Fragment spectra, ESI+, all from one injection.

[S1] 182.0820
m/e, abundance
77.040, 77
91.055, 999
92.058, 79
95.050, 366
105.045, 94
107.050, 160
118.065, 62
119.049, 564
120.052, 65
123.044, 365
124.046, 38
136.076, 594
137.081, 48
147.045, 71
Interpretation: Fragments: 136.076 C8H10NO+, 119.049 C8H7O+, 91.055 C7H7+. Tyrosine, C9H11NO3, [M+H]+, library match (level 2). SMILES NC(Cc1ccc(O)cc1)C(=O)O. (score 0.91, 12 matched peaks). tR 0.5 min.

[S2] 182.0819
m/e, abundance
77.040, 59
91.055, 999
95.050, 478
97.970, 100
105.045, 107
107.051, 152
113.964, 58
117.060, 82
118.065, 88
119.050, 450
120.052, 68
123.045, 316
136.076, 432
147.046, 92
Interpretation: Fragment formulas: 136.076 C8H10NO+, 119.050 C8H7O+, 95.050 C6H7O+, 91.055 C7H7+. Neutral formula C9H11NO3 ([M+H]+); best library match Tyrosine, SMILES NC(Cc1ccc(O)cc1)C(=O)O. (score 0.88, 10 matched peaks). tR 0.6 min.

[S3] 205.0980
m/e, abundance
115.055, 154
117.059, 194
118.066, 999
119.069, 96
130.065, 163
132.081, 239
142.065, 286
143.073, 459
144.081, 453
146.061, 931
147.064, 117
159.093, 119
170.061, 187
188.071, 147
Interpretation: Peaks explained: 146.061 C9H8NO+, 118.066 C8H8N+. [M+H]+ of Tryptophan (C11H12N2O2); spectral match. NC(Cc1c[nH]c2ccccc12)C(=O)O. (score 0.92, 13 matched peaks). tR 1.7 min.

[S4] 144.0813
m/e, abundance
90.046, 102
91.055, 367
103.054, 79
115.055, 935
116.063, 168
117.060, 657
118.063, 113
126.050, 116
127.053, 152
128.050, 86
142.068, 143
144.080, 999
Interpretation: Assigned ions: 115.055 C9H7+, 91.055 C7H7+. Composition C10H10N+; not identified further. Estimated probability 1.00. tR 2.3 min.

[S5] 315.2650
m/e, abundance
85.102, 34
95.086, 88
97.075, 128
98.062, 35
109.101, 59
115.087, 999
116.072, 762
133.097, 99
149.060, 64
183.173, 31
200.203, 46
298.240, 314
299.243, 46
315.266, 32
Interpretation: Peaks explained: 298.240 C17H32NO3+, 133.097 C5H13N2O2+, 116.072 C5H10NO2+, 115.087 C5H11N2O+. C17H34N2O3, seen as [M+H]+. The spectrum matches Ornithine-C12:0, CCCCCCCCCCCC(=O)NC(CCCN)C(=O)O (MSI level 2). Chain isomers are possible. tR 5.3 min.

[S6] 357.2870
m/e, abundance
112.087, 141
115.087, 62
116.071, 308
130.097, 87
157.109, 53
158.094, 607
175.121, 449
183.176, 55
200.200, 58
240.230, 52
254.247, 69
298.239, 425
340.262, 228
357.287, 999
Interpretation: Losses: H3N (ammonia) to 340.262. [M+H]+ of Arg-C12:0 (C18H36N4O3); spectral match. CCCCCCCCCCCC(=O)NC(CCCN=C(N)N)C(=O)O Branching and double-bond position are not determined by this spectrum. tR 5.4 min.

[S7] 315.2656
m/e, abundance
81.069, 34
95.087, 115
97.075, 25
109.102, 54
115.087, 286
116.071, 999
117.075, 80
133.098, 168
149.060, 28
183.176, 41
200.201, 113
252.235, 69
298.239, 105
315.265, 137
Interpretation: Peaks explained: 298.239 C17H32NO3+, 200.201 C12H26NO+, 133.098 C5H13N2O2+, 116.071 C5H10NO2+, 115.087 C5H11N2O+, 95.087 C7H11+. Putatively Ornithine-C12:0 (C17H34N2O3, [M+H]+): CCCCCCCCCCCC(=O)NC(CCCN)C(=O)O The spectrum does not place double bonds or branches. tR 5.5 min.

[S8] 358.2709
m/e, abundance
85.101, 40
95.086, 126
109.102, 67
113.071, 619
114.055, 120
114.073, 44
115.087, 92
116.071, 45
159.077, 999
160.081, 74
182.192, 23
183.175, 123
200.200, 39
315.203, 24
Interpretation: Fragment formulas: 183.175 C12H23O+, 159.077 C6H11N2O3+, 113.071 C5H9N2O+, 95.086 C7H11+. Putatively Citrulline-C12:0 (C18H35N3O4, [M+H]+): CCCCCCCCCCCC(=O)NC(CCCNC(N)=O)C(=O)O Chain isomers are possible. tR 6.0 min.

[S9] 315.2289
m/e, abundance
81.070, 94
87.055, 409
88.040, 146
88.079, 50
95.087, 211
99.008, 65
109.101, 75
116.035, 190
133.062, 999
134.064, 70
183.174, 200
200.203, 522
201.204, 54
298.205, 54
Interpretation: Fragments: 200.203 C12H26NO+, 133.062 C4H9N2O3+, 116.035 C4H6NO3+, 95.087 C7H11+, 88.040 C3H6NO2+, 87.055 C3H7N2O+. Likely formula C16H30N2O4 ([M+H]+, ion C16H31N2O4+). Estimated probability 0.95. tR 6.1 min.

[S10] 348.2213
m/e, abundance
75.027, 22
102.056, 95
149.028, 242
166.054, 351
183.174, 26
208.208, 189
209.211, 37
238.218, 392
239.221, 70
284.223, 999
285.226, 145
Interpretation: Main product ions: 284.223 C16H30NO3+, 238.218 C15H28NO+. Likely formula C17H33NO4S ([M+H]+, ion C17H34NO4S+). Estimated probability 0.98. tR 6.1 min.
Candidates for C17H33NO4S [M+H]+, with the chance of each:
  2-(dodecanoylamino)-4-methylsulfinylbutanoic acid, CCCCCCCCCCCC(=O)NC(CCS(C)=O)C(=O)O (in silico): 0.15
  none of these: 0.85

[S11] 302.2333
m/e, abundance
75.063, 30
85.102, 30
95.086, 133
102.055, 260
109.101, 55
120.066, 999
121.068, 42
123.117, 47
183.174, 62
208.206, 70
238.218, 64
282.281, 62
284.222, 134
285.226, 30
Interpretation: Main product ions: 120.066 C4H10NO3+, 102.055 C4H8NO2+. Composition C16H32NO4+; not identified further. Estimated probability 1.00. tR 6.3 min.

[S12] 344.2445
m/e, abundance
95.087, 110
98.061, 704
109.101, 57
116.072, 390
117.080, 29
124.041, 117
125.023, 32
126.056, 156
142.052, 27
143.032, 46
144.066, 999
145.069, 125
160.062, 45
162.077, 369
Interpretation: Peaks explained: 162.077 C6H12NO4+, 144.066 C6H10NO3+, 126.056 C6H8NO2+, 124.041 C6H6NO2+, 116.072 C5H10NO2+, 98.061 C5H8NO+. Likely formula C18H33NO5 ([M+H]+, ion C18H34NO5+). Estimated probability 0.97. tR 6.4 min.

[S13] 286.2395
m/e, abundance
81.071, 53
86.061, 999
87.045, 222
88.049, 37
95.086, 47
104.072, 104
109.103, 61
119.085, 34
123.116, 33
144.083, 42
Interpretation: Peaks explained: 104.072 C4H10NO2+, 95.086 C7H11+, 87.045 C4H7O2+, 86.061 C4H8NO+. Composition C16H32NO3+; not identified further. Estimated probability 1.00. tR 6.7 min.

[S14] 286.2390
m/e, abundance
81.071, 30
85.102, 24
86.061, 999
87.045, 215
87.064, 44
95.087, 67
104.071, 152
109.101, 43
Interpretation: Peaks explained: 104.071 C4H10NO2+, 87.045 C4H7O2+, 86.061 C4H8NO+. Composition C16H32NO3+; not identified further. Estimated probability 1.00. tR 6.7 min.

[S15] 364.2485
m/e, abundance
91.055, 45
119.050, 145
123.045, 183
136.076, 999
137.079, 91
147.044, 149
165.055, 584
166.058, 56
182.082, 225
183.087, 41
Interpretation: Marker ions: 136.076 tyrosine immonium. N-Dodecanoyl-L-Tyrosine, C21H33NO4, [M+H]+, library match (level 2). SMILES CCCCCCCCCCCC(=O)NC(Cc1ccc(O)cc1)C(=O)O Chain isomers are possible. tR 6.8 min.

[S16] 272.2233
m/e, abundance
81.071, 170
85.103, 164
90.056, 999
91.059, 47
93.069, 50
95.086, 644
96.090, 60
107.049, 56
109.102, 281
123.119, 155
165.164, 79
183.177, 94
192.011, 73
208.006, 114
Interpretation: Fragment formulas: 95.086 C7H11+, 90.056 C3H8NO2+. [M+H]+ of C15H29NO3; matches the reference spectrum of C(=O)(O)C(C)NC(=O)CCCCCCCCCCC. Chain, branch and double-bond positions are not determined. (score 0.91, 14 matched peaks). tR 6.8 min.

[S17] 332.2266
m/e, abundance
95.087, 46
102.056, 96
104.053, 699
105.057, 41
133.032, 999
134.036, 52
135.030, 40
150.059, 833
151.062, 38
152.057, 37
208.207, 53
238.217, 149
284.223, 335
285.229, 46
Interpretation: Fragments: 150.059 C5H12NO2S+, 133.032 C5H9O2S+. Neutral formula C17H33NO3S ([M+H]+); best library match Met-C12:0, SMILES CCCCCCCCCCCC(=O)NC(CCSC)C(=O)O. The spectrum does not place double bonds or branches. tR 7.2 min.

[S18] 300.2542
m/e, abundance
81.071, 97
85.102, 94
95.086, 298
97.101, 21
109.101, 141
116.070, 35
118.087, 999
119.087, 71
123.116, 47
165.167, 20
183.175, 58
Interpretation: Fragments: 183.175 C12H23O+, 118.087 C5H12NO2+, 109.101 C8H13+, 95.086 C7H11+, 85.102 C6H13+, 81.071 C6H9+. Likely formula C17H33NO3 ([M+H]+, ion C17H34NO3+). Estimated probability 0.95. tR 7.3 min.
Candidates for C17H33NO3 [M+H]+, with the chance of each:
  Val-C12:0, CCCCCCCCCCCC(=O)NC(C(=O)O)C(C)C: 0.21
  2-(dodecanoylamino)pentanoic acid, CCCCCCCCCCCC(=O)NC(CCC)C(=O)O: 0.10
  none of these: 0.69

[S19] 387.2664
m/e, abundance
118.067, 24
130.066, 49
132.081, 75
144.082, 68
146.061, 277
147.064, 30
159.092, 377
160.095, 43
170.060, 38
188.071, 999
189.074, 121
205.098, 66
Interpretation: Main product ions: 188.071 C11H10NO2+, 159.092 C10H11N2+, 146.061 C9H8NO+. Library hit: N-Lauroyl Tryptophan; C23H34N2O3; [M+H]+; CCCCCCCCCCCC(=O)NC(Cc1c[nH]c2ccccc12)C(=O)O. Chain isomers are possible. tR 7.3 min.

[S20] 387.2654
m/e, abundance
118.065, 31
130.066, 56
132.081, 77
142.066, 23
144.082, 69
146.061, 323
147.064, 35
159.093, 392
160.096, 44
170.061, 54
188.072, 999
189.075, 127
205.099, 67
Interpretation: Diagnostic: 159.093 tryptophan immonium. Level 2: N-Lauroyl Tryptophan | C23H34N2O3 | [M+H]+ | c1ccc2c(CC(NC(=O)CCCCCCCCCCC)C(=O)O)c[nH]c2c1 Branching and double-bond position are not determined by this spectrum. tR 7.4 min.

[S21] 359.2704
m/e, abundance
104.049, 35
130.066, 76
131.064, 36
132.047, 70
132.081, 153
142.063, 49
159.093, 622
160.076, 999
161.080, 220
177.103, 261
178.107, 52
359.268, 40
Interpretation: Assigned ions: 177.103 C10H13N2O+, 160.076 C10H10NO+, 159.093 C10H11N2+, 132.081 C9H10N+, 130.066 C9H8N+. Likely formula C22H34N2O2 ([M+H]+, ion C22H35N2O2+). Estimated probability 0.96. tR 7.6 min.
Candidates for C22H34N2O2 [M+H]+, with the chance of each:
  N-[2-(5-hydroxy-1H-indol-3-yl)ethyl]dodecanamide, CCCCCCCCCCCC(=O)NCCc1c[nH]c2ccc(O)cc12: 0.44
  none of these: 0.56

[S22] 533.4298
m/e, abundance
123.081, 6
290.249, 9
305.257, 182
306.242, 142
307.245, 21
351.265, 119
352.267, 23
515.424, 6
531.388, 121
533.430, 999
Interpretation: Likely formula C30H58N2O4 ([M+Na]+, ion C30H58N2NaO4+). This ion alone may not settle the call. Estimated probability 0.91. tR 8.9 min.

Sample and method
Instrument: maXis
Study design: Crude synthetic mixtures of N-acyl amides, made with fatty acids of different chain lengths and unsaturation, were analysed by LC-MS/MS. The spectra serve as reference standards for reverse metabolomics searches of public datasets. There is no biological comparison.
Run details: material: synthetic N-acyl amide mixture from C12:0 fatty acid; run type: standard; method: LC-MS/MS positive mode, maXis Q-ToF
Study: Synthetic mixtures of acyl amides
